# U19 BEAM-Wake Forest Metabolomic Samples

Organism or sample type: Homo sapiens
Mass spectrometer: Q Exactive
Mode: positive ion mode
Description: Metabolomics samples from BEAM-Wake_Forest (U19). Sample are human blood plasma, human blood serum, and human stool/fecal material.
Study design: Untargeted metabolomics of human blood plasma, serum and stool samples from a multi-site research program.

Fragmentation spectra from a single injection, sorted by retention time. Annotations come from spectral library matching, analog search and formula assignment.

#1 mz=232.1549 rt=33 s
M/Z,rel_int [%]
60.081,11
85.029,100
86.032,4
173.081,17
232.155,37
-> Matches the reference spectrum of CAR 4:0: C11H21NO4, ion [M+H]+. The spectrum gives chain length, not branching or attachment site. Compound class: acylcarnitine.
Assigned peaks: m/z 232.155 precursor; m/z 173.081 C8H13O4+ (C3H9N lost); m/z 85.029 C4H5O2+; m/z 60.081 C3H10N+

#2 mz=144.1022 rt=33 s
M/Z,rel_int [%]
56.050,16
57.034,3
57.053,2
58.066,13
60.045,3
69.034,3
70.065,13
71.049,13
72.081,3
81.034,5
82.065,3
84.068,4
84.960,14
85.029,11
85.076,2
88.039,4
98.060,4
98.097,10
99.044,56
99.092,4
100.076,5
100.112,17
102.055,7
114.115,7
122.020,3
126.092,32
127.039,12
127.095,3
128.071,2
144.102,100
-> The ion is C7H14NO2+. Estimated probability 0.99.
Assigned peaks: m/z 144.102 precursor; m/z 126.092 C7H12NO+ (H2O lost); m/z 102.055 C4H8NO2+ (C3H6 lost); m/z 100.112 C6H14N+ (CO2 lost); m/z 100.076 C5H10NO+ (C2H4O lost); m/z 99.044 C5H7O2+ (C2H7N lost); m/z 98.097 C6H12N+ (CH2O2 lost); m/z 98.060 C5H8NO+ (C2H6O lost); m/z 88.039 C3H6NO2+ (C4H8 lost); m/z 85.029 C4H5O2+ (C3H9N lost); m/z 82.065 C5H8N+ (C2H6O2 lost); m/z 81.034 C5H5O+ (C2H9NO lost); m/z 72.081 C4H10N+ (C3H4O2 lost); m/z 71.049 C4H7O+ (C3H7NO lost); m/z 70.065 C4H8N+ (C3H6O2 lost); m/z 69.034 C4H5O+ (C3H9NO lost); m/z 60.045 C2H6NO+ (C5H8O lost); m/z 58.066 C3H8N+ (C4H6O2 lost); m/z 57.034 C3H5O+ (C4H9NO lost); m/z 56.050 C3H6N+ (C4H8O2 lost)

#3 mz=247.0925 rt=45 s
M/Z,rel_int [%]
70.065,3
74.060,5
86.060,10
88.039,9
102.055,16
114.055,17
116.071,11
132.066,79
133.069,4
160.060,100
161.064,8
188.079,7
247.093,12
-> The ion is C9H15N2O6+. Likely class: Carboxylic acids and derivatives. Estimated probability 1.00.
Assigned peaks: m/z 247.093 precursor; m/z 160.060 C6H10NO4+ (C3H5NO2 lost); m/z 132.066 C5H10NO3+; m/z 116.071 C5H10NO2+; m/z 114.055 C5H8NO2+; m/z 102.055 C4H8NO2+; m/z 88.039 C3H6NO2+; m/z 86.060 C4H8NO+; m/z 74.060 C3H8NO+
Structure candidates, most likely first: O=C(O)CN(CO)CCN(CC(=O)O)CC(=O)O as [M+H-H2O]+ 0.17; C=[N+](CCN(CC(=O)O)CC(=O)O)CC(=O)O as [M]+ 0.06; something else 0.77

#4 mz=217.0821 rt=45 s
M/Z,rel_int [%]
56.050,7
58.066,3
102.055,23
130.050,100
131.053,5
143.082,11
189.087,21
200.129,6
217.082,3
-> The ion is C8H13N2O5+. Likely class: Carboxylic acids and derivatives. Estimated probability 0.98.
Assigned peaks: m/z 217.082 precursor; m/z 189.087 C7H13N2O4+ (CO lost); m/z 143.082 C6H11N2O2+ (C2H2O3 lost); m/z 130.050 C5H8NO3+ (C3H5NO2 lost); m/z 102.055 C4H8NO2+; m/z 56.050 C3H6N+

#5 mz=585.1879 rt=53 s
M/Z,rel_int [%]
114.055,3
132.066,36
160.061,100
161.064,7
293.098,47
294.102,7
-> The ion is C20H33N4O16+. Likely class: Carboxylic acids and derivatives. Estimated probability 0.99.
Assigned peaks: m/z 293.098 C10H17N2O8+; m/z 160.061 C6H10NO4+; m/z 132.066 C5H10NO3+
Structure candidates for C10H16N2O8 [2M+H]+, most likely first: EDTA, O=C(O)CN(CCN(CC(=O)O)CC(=O)O)CC(=O)O 0.30; something else 0.70

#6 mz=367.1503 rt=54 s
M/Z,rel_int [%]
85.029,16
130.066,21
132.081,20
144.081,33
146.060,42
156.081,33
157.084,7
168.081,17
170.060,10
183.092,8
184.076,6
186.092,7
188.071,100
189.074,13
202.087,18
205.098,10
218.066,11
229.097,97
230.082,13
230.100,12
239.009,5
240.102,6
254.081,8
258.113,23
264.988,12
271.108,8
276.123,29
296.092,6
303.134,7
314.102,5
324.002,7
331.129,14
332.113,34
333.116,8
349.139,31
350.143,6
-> Tentative: 1-beta-D-Glucopyranosyl-L-tryptophan (C17H22N2O7, [M+H]+), NC(Cc1cn(C2OC(CO)C(O)C(O)C2O)c2ccccc12)C(=O)O, or a close isomer. Compound class: Nucleoside and nucleotide analogues.
Assigned peaks: m/z 332.113 C17H18NO6+ (H2O + NH3 lost); m/z 314.102 C17H16NO5+ (2 H2O + NH3 lost); m/z 303.134 C16H19N2O4+ (CH2O2 + H2O lost); m/z 276.123 C15H18NO4+ (C2H5NO3 lost); m/z 258.113 C15H16NO3+; m/z 240.102 C15H14NO2+; m/z 230.082 C13H12NO3+; m/z 229.097 C13H13N2O2+; m/z 218.066 C8H12NO6+; m/z 202.087 C12H12NO2+; m/z 188.071 C11H10NO2+; m/z 186.092 C12H12NO+; m/z 184.076 C12H10NO+; m/z 183.092 C12H11N2+; m/z 170.060 C11H8NO+; m/z 168.081 C12H10N+; m/z 156.081 C11H10N+; m/z 146.060 C9H8NO+; m/z 144.081 C10H10N+; m/z 132.081 C9H10N+; m/z 130.066 C9H8N+; m/z 85.029 C4H5O2+

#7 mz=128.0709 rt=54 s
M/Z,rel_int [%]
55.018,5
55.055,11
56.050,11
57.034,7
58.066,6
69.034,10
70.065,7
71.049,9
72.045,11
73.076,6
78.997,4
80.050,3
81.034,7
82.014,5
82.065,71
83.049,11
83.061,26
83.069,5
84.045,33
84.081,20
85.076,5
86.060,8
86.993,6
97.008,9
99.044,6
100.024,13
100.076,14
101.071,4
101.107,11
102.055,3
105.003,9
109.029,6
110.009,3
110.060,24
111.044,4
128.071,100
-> The ion is C6H10NO2+. Estimated probability 1.00.
Assigned peaks: m/z 128.071 precursor; m/z 111.044 C6H7O2+ (NH3 lost); m/z 110.060 C6H8NO+ (H2O lost); m/z 102.055 C4H8NO2+ (C2H2 lost); m/z 100.076 C5H10NO+ (CO lost); m/z 99.044 C5H7O2+ (CH3N lost); m/z 86.060 C4H8NO+ (C2H2O lost); m/z 84.081 C5H10N+ (CO2 lost); m/z 84.045 C4H6NO+ (C2H4O lost); m/z 83.049 C5H7O+ (CH3NO lost); m/z 82.065 C5H8N+ (CH2O2 lost); m/z 81.034 C5H5O+ (CH5NO lost); m/z 80.050 C5H6N+ (CH4O2 lost); m/z 72.045 C3H6NO+ (C3H4O lost); m/z 71.049 C4H7O+ (C2H3NO lost); m/z 70.065 C4H8N+ (C2H2O2 lost); m/z 69.034 C4H5O+ (C2H5NO lost); m/z 58.066 C3H8N+ (C3H2O2 lost); m/z 57.034 C3H5O+ (C3H5NO lost); m/z 56.050 C3H6N+ (C3H4O2 lost); m/z 55.055 C4H7+ (C2H3NO2 lost); m/z 55.018 C3H3O+ (C3H7NO lost)

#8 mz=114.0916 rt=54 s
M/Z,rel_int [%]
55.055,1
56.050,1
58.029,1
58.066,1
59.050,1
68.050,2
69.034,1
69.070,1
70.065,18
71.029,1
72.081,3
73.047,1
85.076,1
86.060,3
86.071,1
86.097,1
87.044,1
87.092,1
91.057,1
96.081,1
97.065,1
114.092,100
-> The ion is C6H12NO+. Estimated probability 1.00.
Assigned peaks: m/z 114.092 precursor; m/z 96.081 C6H10N+ (H2O lost); m/z 86.097 C5H12N+ (CO lost); m/z 86.060 C4H8NO+ (C2H4 lost); m/z 72.081 C4H10N+ (C2H2O lost); m/z 70.065 C4H8N+ (C2H4O lost); m/z 69.070 C5H9+ (CH3NO lost); m/z 68.050 C4H6N+ (C2H6O lost); m/z 58.066 C3H8N+ (C3H4O lost); m/z 58.029 C2H4NO+ (C4H8 lost); m/z 56.050 C3H6N+ (C3H6O lost)
Structure candidates for C6H13NO2 [M+H-H2O]+, most likely first: Aminocaproic acid, NCCCCCC(=O)O 0.13; 5-amino-3-methylpentanoic acid, CC(CCN)CC(=O)O 0.04; something else 0.83
